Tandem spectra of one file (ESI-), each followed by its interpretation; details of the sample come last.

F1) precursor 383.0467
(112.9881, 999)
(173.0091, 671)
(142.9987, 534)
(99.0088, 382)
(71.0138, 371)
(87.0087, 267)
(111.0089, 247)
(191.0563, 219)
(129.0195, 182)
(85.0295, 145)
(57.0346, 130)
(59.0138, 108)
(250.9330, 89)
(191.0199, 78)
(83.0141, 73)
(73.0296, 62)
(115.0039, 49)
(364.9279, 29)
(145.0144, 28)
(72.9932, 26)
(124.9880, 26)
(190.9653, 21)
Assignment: Ion formula probably C12H15O14-. Confidence 0.82. Energy setting: 27.5.
Fragment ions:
- 57.0346 = C3H5O-
- 59.0138 = C2H3O2-
- 71.0138 = C3H3O2-
- 73.0296 = C3H5O2-
- 83.0141 = C4H3O2-
- 85.0295 = C4H5O2-
- 87.0087 = C3H3O3-
- 99.0088 = C4H3O3-
- 111.0089 = C5H3O3-
- 112.9881 = C4HO4-
- 115.0039 = C4H3O4-
- 129.0195 = C5H5O4-
- 142.9987 = C5H3O5-
- 173.0091 = C6H5O6-
- 191.0199 = C6H7O7-
- 191.0563 = C7H11O6-
Candidates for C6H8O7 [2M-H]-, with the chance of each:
- 5-[(1S)-1,2-dihydroxyethyl]-3,4,5-trihydroxyfuran-2-one, O=C1OC(O)(C(O)CO)C(O)=C1O 19%
- 5-[(1S)-1,2-dihydroxyethyl]-3,3-dihydroxyoxolane-2,4-dione, O=C1OC(C(O)CO)C(=O)C1(O)O 15%
- 1-(hydroxymethyl)ethane-1,1,2-tricarboxylic acid, O=C(O)CC(CO)(C(=O)O)C(=O)O 5%
- not listed 61%

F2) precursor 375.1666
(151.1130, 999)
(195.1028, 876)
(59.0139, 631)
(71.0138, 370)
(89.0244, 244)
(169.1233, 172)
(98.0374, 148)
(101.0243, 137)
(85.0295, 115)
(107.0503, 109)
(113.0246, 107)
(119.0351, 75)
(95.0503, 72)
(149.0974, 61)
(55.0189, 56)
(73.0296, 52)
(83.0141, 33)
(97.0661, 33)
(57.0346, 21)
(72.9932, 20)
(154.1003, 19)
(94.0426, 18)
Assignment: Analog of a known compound (CC(CCC1C(C(=O)O)=CC(=O)CC1(C)C)OC1OC(CO)C(O)C(O)C1O); mass difference -26.0157, -C2H2. 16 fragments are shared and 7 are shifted. Formula C17H28O9, [M-H]-. Suggests C2H2 fewer. Treat the relationship as a lead only. Energy setting: 27.5.
Fragment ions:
- 55.0189 = C3H3O-
- 57.0346 = C3H5O-
- 59.0139 = C2H3O2-
- 71.0138 = C3H3O2-
- 72.9932 = C2HO3-
- 73.0296 = C3H5O2-
- 83.0141 = C4H3O2-
- 85.0295 = C4H5O2-
- 89.0244 = C3H5O3-
- 97.0661 = C6H9O-
- 101.0243 = C4H5O3-
- 107.0503 = C7H7O-
- 113.0246 = C5H5O3-
- 119.0351 = C4H7O4-
- 151.1130 = C10H15O-
- 169.1233 = C10H17O2-
- 195.1028 = C11H15O3-

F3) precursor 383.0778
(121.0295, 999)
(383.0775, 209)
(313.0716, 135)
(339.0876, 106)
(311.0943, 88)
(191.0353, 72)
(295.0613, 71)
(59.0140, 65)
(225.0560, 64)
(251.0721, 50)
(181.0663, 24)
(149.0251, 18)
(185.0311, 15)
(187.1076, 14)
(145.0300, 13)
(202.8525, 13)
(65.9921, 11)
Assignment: C20H15O8-; most likely C20H16O8 as [M-H]-. No structure assigned. Confidence 0.96. Energy setting: 27.5.
Fragment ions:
- 59.0140 = C2H3O2-
- 121.0295 = C7H5O2-
- 191.0353 = C10H7O4-
- 225.0560 = C14H9O3-
- 251.0721 = C16H11O3-
- 295.0613 = C17H11O5- loss of C3H4O3
- 313.0716 = C17H13O6- loss of C3H2O2
- 339.0876 = C19H15O6- loss of CO2
- 383.0775 = C20H15O8- (precursor)
Candidates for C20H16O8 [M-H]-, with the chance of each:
- O=C1OCCOC(=O)c2ccc(cc2)C(=O)OCCOC(=O)c2ccc1cc2 34%
- O=C1OCCOC(=O)c2ccccc2C(=O)OCCOC(=O)c2ccccc21 15%
- O=C1OCCOC(=O)c2cccc(c2)C(=O)OCCOC(=O)c2cccc1c2 9%
- not listed 42%

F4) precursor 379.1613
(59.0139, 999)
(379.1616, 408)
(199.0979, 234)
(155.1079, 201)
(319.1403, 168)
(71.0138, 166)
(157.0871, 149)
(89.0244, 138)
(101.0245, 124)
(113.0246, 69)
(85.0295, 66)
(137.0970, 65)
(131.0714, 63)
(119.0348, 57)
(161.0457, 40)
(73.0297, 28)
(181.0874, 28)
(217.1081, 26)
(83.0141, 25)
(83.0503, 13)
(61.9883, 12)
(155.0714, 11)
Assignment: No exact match. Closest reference: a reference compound, CC1=C(COC2OC(CO)C(O)C(O)C2O)C(C(CO)C(=O)O)CC1 ([M-H]- 361.1504), shifted by +18.0106 (+H2O). (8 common, 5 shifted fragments) Ion formula C16H27O10-. The link is tentative. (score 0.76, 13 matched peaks). Energy setting: 27.5.
Fragment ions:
- 59.0139 = C2H3O2-
- 71.0138 = C3H3O2-
- 73.0297 = C3H5O2-
- 83.0141 = C4H3O2-
- 85.0295 = C4H5O2-
- 89.0244 = C3H5O3-
- 101.0245 = C4H5O3-
- 113.0246 = C5H5O3-
- 119.0348 = C4H7O4-
- 137.0970 = C9H13O-
- 161.0457 = C6H9O5-
- 181.0874 = C10H13O3-
- 199.0979 = C10H15O4-
- 379.1616 = C16H27O10- (precursor)

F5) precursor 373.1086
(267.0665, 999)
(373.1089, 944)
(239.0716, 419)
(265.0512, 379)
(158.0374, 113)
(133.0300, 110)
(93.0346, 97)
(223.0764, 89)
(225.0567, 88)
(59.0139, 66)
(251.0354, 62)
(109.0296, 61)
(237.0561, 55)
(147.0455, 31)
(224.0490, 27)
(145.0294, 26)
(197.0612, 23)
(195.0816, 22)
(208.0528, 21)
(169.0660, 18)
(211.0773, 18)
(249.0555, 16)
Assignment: C23H17O5-; most likely C23H18O5 as [M-H]-. No structure assigned. Confidence 0.99. Energy setting: 27.5.
Fragment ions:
- 59.0139 = C2H3O2-
- 93.0346 = C6H5O-
- 109.0296 = C6H5O2-
- 133.0300 = C8H5O2-
- 158.0374 = C10H6O2-•
- 223.0764 = C15H11O2-
- 225.0567 = C14H9O3-
- 237.0561 = C15H9O3-
- 239.0716 = C15H11O3-
- 265.0512 = C16H9O4-
- 267.0665 = C16H11O4-
- 373.1089 = C23H17O5- (precursor)

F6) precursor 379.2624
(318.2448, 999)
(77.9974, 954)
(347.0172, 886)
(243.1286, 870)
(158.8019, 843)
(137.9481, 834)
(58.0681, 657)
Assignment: No confident match or formula. Energy setting: 27.5.

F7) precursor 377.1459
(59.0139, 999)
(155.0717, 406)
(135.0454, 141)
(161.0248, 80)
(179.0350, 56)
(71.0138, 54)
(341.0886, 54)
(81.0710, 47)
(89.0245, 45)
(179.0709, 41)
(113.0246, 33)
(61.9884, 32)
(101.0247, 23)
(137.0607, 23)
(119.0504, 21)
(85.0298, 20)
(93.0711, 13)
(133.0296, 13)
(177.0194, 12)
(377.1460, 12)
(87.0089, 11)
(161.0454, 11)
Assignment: Ion formula C16H25O10-; adduct and structure open. Confidence 0.98. Energy setting: 27.5.
Fragment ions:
- 59.0139 = C2H3O2-
- 71.0138 = C3H3O2-
- 81.0710 = C6H9-
- 89.0245 = C3H5O3-
- 135.0454 = C8H7O2-
- 155.0717 = C8H11O3-
- 161.0248 = C9H5O3-
- 179.0350 = C9H7O4-
- 179.0709 = C10H11O3-
- 377.1460 = C16H25O10- (precursor)

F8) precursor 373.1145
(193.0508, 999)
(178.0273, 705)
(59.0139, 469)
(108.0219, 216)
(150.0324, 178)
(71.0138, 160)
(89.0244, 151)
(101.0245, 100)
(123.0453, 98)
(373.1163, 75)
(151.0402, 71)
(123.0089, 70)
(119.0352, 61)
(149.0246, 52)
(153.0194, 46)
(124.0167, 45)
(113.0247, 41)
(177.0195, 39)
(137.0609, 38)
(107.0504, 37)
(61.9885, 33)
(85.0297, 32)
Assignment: C16H21O10-; most likely C16H22O10 as [M-H]-. No structure assigned. Class: Organooxygen compounds. Confidence 0.99. Energy setting: 27.5.
Fragment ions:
- 59.0139 = C2H3O2-
- 71.0138 = C3H3O2-
- 89.0244 = C3H5O3-
- 101.0245 = C4H5O3-
- 108.0219 = C6H4O2-•
- 113.0247 = C5H5O3-
- 119.0352 = C4H7O4-
- 123.0453 = C7H7O2-
- 149.0246 = C8H5O3-
- 150.0324 = C8H6O3-•
- 151.0402 = C8H7O3-
- 153.0194 = C7H5O4-
- 178.0273 = C9H6O4-•
- 193.0508 = C10H9O4-
- 373.1163 = C16H21O10- (precursor)
Candidates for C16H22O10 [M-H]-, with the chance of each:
- COc1cc(C(=O)C(O)COC2OC(CO)C(O)C(O)C2O)ccc1O (in silico) 15%
- COc1cc(C(=O)C(CO)OC2OC(CO)C(O)C(O)C2O)ccc1O (in silico) 6%
- not listed 79%

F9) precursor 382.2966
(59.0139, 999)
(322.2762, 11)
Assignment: Ion formula C22H40NO4-; adduct and structure open. Confidence 0.96. Energy setting: 27.5.
Fragment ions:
- 59.0139 = C2H3O2-

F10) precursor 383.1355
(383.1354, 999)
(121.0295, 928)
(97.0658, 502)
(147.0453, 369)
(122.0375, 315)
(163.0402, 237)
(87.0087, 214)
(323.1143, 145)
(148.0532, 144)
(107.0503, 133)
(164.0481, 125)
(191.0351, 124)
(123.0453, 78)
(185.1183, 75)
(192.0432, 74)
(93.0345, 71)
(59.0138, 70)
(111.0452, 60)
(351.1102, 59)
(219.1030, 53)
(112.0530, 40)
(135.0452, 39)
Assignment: Ion formula C18H23O9-; adduct and structure open. Confidence 0.98. Energy setting: 27.5.
Fragment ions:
- 59.0138 = C2H3O2-
- 87.0087 = C3H3O3-
- 93.0345 = C6H5O-
- 97.0658 = C6H9O-
- 107.0503 = C7H7O-
- 111.0452 = C6H7O2-
- 121.0295 = C7H5O2-
- 122.0375 = C7H6O2-•
- 123.0453 = C7H7O2-
- 135.0452 = C8H7O2-
- 147.0453 = C9H7O2-
- 148.0532 = C9H8O2-•
- 163.0402 = C9H7O3-
- 164.0481 = C9H8O3-•
- 185.1183 = C10H17O3-
- 191.0351 = C10H7O4-
- 219.1030 = C13H15O3-
- 323.1143 = C16H19O7- loss of C2H4O2
- 351.1102 = C17H19O8- loss of CH4O
- 383.1354 = C18H23O9- (precursor)

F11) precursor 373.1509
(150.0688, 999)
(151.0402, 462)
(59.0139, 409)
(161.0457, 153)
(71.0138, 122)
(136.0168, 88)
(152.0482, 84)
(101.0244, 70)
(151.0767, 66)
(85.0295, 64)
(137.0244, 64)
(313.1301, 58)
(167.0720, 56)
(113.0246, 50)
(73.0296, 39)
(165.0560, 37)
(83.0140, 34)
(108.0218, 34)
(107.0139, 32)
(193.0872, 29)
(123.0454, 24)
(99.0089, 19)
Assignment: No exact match. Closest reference: Arbutin, OCC1OC(Oc2ccc(O)cc2)C(O)C(O)C1O ([M+CH3COO]- 331.1035), shifted by +42.0470 (+C3H6). (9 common, 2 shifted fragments) Ion C17H25O9-, neutral C15H22O7. The link is tentative. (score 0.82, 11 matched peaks). Energy setting: 27.5.
Fragment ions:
- 59.0139 = C2H3O2-
- 71.0138 = C3H3O2-
- 73.0296 = C3H5O2-
- 85.0295 = C4H5O2-
- 101.0244 = C4H5O3-
- 113.0246 = C5H5O3-
- 123.0454 = C7H7O2-
- 150.0688 = C9H10O2-•
- 151.0402 = C8H7O3-
- 151.0767 = C9H11O2-
- 161.0457 = C6H9O5-
- 193.0872 = C11H13O3-

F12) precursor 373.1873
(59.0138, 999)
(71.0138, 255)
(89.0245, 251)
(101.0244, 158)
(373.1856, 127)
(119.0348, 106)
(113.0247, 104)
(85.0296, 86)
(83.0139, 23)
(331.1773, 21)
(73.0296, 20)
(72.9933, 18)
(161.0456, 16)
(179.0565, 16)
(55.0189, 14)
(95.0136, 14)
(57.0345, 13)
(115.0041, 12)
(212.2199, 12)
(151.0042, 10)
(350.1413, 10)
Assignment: C18H29O8-; most likely C18H30O8 as [M-H]-. No structure assigned. Confidence 0.95. Energy setting: 27.5.
Fragment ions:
- 59.0138 = C2H3O2-
- 71.0138 = C3H3O2-
- 85.0296 = C4H5O2-
- 89.0245 = C3H5O3-
- 101.0244 = C4H5O3-
- 113.0247 = C5H5O3-
- 119.0348 = C4H7O4-
- 373.1856 = C18H29O8- (precursor)

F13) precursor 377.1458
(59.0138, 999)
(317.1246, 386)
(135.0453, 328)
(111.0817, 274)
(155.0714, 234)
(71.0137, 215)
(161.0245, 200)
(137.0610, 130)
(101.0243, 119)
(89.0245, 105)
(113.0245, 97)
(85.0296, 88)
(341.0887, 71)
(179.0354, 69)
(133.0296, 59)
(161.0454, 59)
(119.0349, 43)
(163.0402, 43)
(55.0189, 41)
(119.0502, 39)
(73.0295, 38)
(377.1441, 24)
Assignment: Ion formula C16H25O10-; adduct and structure open. Confidence 0.98. Energy setting: 27.5.
Fragment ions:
- 55.0189 = C3H3O-
- 59.0138 = C2H3O2-
- 71.0137 = C3H3O2-
- 85.0296 = C4H5O2-
- 89.0245 = C3H5O3-
- 101.0243 = C4H5O3-
- 111.0817 = C7H11O-
- 113.0245 = C5H5O3-
- 119.0349 = C4H7O4-
- 133.0296 = C8H5O2-
- 135.0453 = C8H7O2-
- 137.0610 = C8H9O2-
- 155.0714 = C8H11O3-
- 161.0245 = C9H5O3-
- 161.0454 = C6H9O5-
- 163.0402 = C9H7O3-
- 179.0354 = C9H7O4-
- 317.1246 = C14H21O8- loss of C2H4O2
- 377.1441 = C16H25O10- (precursor)

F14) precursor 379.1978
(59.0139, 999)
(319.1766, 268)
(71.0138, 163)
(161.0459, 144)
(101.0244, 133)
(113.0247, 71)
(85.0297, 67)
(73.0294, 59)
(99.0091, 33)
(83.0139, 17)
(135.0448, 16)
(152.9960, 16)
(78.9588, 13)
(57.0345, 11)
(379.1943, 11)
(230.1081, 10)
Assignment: Ion formula C17H31O9-; adduct and structure open. Confidence 1.00. Energy setting: 27.5.
Fragment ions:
- 59.0139 = C2H3O2-
- 71.0138 = C3H3O2-
- 73.0294 = C3H5O2-
- 85.0297 = C4H5O2-
- 101.0244 = C4H5O3-
- 113.0247 = C5H5O3-
- 161.0459 = C6H9O5-
- 319.1766 = C15H27O7- loss of C2H4O2
- 379.1943 = C17H31O9- (precursor)

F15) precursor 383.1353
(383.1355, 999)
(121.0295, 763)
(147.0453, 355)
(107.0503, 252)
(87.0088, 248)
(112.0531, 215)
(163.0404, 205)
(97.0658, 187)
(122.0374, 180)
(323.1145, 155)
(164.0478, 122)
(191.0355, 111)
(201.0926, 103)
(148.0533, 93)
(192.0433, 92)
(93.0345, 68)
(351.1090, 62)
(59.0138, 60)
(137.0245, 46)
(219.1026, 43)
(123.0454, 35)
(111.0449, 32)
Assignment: Ion formula C18H23O9-; adduct and structure open. Confidence 0.98. Energy setting: 27.5.
Fragment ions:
- 59.0138 = C2H3O2-
- 87.0088 = C3H3O3-
- 93.0345 = C6H5O-
- 97.0658 = C6H9O-
- 107.0503 = C7H7O-
- 111.0449 = C6H7O2-
- 121.0295 = C7H5O2-
- 122.0374 = C7H6O2-•
- 123.0454 = C7H7O2-
- 137.0245 = C7H5O3-
- 147.0453 = C9H7O2-
- 148.0533 = C9H8O2-•
- 163.0404 = C9H7O3-
- 164.0478 = C9H8O3-•
- 191.0355 = C10H7O4-
- 192.0433 = C10H8O4-•
- 201.0926 = C13H13O2-
- 219.1026 = C13H15O3-
- 323.1145 = C16H19O7- loss of C2H4O2
- 351.1090 = C17H19O8- loss of CH4O
- 383.1355 = C18H23O9- (precursor)

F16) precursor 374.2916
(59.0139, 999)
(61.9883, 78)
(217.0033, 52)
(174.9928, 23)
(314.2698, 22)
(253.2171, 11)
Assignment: Ion formula C20H40NO5-; adduct and structure open. Confidence 0.98. Energy setting: 27.5.
Fragment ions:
- 59.0139 = C2H3O2-

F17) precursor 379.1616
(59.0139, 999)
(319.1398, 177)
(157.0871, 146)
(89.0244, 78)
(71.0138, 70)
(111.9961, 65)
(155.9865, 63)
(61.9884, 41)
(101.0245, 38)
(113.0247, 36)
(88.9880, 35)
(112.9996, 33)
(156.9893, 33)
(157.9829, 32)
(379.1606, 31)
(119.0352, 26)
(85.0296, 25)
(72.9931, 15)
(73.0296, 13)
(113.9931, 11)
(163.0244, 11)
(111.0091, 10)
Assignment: Ion formula C16H27O10-; adduct and structure open. Confidence 1.00. Energy setting: 27.5.
Fragment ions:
- 59.0139 = C2H3O2-
- 71.0138 = C3H3O2-
- 89.0244 = C3H5O3-
- 157.0871 = C8H13O3-
- 319.1398 = C14H23O8- loss of C2H4O2
- 379.1606 = C16H27O10- (precursor)

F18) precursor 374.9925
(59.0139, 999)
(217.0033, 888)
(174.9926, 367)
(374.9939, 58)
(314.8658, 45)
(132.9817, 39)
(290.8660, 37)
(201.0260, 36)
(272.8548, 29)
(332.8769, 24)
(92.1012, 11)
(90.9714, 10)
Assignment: No annotation. Energy setting: 27.5.

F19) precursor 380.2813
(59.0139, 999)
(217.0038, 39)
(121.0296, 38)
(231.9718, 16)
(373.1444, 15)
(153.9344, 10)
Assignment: Ion formula C22H38NO4-; adduct and structure open. Confidence 0.93. Energy setting: 27.5.
Fragment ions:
- 59.0139 = C2H3O2-

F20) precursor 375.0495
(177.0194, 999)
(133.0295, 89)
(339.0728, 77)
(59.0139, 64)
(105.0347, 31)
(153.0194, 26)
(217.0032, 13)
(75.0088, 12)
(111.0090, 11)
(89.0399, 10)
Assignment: C15H16ClO9-; most likely C15H16O9 as [M+Cl]-. No structure assigned. Confidence 0.99. Energy setting: 27.5.
Fragment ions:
- 59.0139 = C2H3O2-
- 133.0295 = C8H5O2-
- 177.0194 = C9H5O4-
- 339.0728 = C15H15O9- loss of HCl
Candidates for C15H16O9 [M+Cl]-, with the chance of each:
- Esculin, O=c1ccc2cc(OC3OC(CO)C(O)C(O)C3O)c(O)cc2o1 22%
- O=c1ccc2cc(OC3OC(CO)C(O)C(O)C3O)cc(O)c2o1 16%
- Cichoriin, O=c1ccc2cc(O)c(OC3OC(CO)C(O)C(O)C3O)cc2o1 7%
- O=c1cc(OC2OC(CO)C(O)C(O)C2O)c2cccc(O)c2o1 5%
- O=c1ccc2c(O)cc(OC3OC(CO)C(O)C(O)C3O)cc2o1 4%
- not listed 46%

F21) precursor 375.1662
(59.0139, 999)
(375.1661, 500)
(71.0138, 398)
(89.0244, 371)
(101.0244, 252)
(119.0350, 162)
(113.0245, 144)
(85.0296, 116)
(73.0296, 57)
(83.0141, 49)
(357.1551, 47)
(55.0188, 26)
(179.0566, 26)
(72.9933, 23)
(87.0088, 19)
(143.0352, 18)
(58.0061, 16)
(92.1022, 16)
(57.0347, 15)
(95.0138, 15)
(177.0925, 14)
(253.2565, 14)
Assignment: C17H27O9-; most likely C17H28O9 as [M-H]-. No structure assigned. Confidence 0.99. Energy setting: 27.5.
Fragment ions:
- 59.0139 = C2H3O2-
- 71.0138 = C3H3O2-
- 73.0296 = C3H5O2-
- 83.0141 = C4H3O2-
- 85.0296 = C4H5O2-
- 89.0244 = C3H5O3-
- 101.0244 = C4H5O3-
- 113.0245 = C5H5O3-
- 119.0350 = C4H7O4-
- 357.1551 = C17H25O8- loss of H2O
- 375.1661 = C17H27O9- (precursor)

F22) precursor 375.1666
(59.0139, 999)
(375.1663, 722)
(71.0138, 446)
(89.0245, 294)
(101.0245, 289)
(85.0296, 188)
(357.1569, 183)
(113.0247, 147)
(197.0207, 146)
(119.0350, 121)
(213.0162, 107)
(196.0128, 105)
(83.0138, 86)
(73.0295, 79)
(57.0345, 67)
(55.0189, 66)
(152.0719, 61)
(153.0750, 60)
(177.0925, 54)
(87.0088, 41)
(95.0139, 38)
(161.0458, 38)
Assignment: C17H27O9-; most likely C17H28O9 as [M-H]-. No structure assigned. Confidence 0.97. Energy setting: 27.5.
Fragment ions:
- 55.0189 = C3H3O-
- 57.0345 = C3H5O-
- 59.0139 = C2H3O2-
- 71.0138 = C3H3O2-
- 73.0295 = C3H5O2-
- 83.0138 = C4H3O2-
- 85.0296 = C4H5O2-
- 87.0088 = C3H3O3-
- 89.0245 = C3H5O3-
- 101.0245 = C4H5O3-
- 113.0247 = C5H5O3-
- 119.0350 = C4H7O4-
- 177.0925 = C11H13O2-
- 357.1569 = C17H25O8- loss of H2O
- 375.1663 = C17H27O9- (precursor)

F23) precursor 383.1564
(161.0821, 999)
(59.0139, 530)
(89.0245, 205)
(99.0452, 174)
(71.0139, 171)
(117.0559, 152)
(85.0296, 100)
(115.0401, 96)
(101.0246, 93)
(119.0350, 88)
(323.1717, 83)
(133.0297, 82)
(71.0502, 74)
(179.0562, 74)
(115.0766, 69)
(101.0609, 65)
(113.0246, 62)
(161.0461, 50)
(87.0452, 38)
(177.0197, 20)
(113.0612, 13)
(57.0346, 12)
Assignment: Ion formula C15H27O11-; adduct and structure open. Confidence 0.98. Energy setting: 27.5.
Fragment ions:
- 59.0139 = C2H3O2-
- 71.0139 = C3H3O2-
- 71.0502 = C4H7O-
- 85.0296 = C4H5O2-
- 89.0245 = C3H5O3-
- 99.0452 = C5H7O2-
- 101.0246 = C4H5O3-
- 101.0609 = C5H9O2-
- 113.0246 = C5H5O3-
- 115.0401 = C5H7O3-
- 115.0766 = C6H11O2-
- 117.0559 = C5H9O3-
- 119.0350 = C4H7O4-
- 133.0297 = C8H5O2-
- 161.0461 = C6H9O5-
- 161.0821 = C7H13O4-
- 179.0562 = C6H11O6-

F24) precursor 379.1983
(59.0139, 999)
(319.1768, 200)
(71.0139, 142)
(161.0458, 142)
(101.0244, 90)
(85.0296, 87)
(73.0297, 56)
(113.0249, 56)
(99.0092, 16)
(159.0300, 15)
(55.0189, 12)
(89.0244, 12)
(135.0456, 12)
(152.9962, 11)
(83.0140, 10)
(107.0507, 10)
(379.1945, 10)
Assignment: Ion formula C17H31O9-; adduct and structure open. Confidence 1.00. Energy setting: 27.5.
Fragment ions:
- 59.0139 = C2H3O2-
- 71.0139 = C3H3O2-
- 73.0297 = C3H5O2-
- 85.0296 = C4H5O2-
- 101.0244 = C4H5O3-
- 113.0249 = C5H5O3-
- 161.0458 = C6H9O5-
- 319.1768 = C15H27O7- loss of C2H4O2
- 379.1945 = C17H31O9- (precursor)

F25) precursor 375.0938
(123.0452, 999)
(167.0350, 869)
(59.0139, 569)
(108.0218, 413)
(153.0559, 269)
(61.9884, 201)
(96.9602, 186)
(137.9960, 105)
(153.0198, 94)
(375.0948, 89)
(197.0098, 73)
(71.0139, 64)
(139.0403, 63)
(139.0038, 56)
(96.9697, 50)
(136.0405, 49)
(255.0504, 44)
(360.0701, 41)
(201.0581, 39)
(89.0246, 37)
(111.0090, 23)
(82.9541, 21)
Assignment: Ion formula C15H19O11-; adduct and structure open. Confidence 0.95. Energy setting: 27.5.
Fragment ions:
- 59.0139 = C2H3O2-
- 71.0139 = C3H3O2-
- 108.0218 = C6H4O2-•
- 123.0452 = C7H7O2-
- 139.0403 = C7H7O3-
- 153.0198 = C7H5O4-
- 153.0559 = C8H9O3-
- 167.0350 = C8H7O4-
- 197.0098 = C8H5O6-
- 255.0504 = C11H11O7-
- 375.0948 = C15H19O11- (precursor)

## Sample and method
Source given for the study: Cercis glabra
MS platform: Q Exactive
Study: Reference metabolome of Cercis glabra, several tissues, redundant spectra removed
